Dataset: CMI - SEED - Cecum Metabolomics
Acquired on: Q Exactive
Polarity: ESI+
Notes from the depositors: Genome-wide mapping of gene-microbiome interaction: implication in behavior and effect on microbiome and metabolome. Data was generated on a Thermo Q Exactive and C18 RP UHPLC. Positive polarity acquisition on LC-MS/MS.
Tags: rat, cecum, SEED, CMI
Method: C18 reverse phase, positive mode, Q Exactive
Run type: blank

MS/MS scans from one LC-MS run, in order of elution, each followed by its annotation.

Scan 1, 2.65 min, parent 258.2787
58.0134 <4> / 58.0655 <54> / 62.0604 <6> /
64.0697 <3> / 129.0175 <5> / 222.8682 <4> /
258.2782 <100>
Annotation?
Composition C16H36NO+; not identified further. Estimated probability 0.98.
Fragment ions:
258.2782 C16H36NO+ precursor
62.0604 C2H8NO+
58.0655 C3H8N+

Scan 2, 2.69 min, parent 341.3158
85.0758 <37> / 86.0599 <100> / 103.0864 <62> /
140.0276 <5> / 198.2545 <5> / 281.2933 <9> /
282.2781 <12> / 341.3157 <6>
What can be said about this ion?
Ion C20H41N2O2+, likely [M+H]+ of C20H40N2O2; structure open. Estimated probability 0.99.
Possible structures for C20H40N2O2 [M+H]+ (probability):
CCCCCCCCCCCCCCCC(=O)NCCNC(C)=O (in silico) 20%
none of these 80%
Fragment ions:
341.3157 C20H41N2O2+ precursor
282.2781 C18H36NO+
103.0864 C4H11N2O+
86.0599 C4H8NO+
85.0758 C4H9N2+

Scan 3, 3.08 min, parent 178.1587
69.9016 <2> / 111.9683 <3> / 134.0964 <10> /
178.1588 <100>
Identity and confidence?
Ion C12H20N+, likely [M+H]+ of C12H19N; structure open. Estimated probability 0.93.
Fragment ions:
178.1588 C12H20N+ precursor
134.0964 C9H12N+
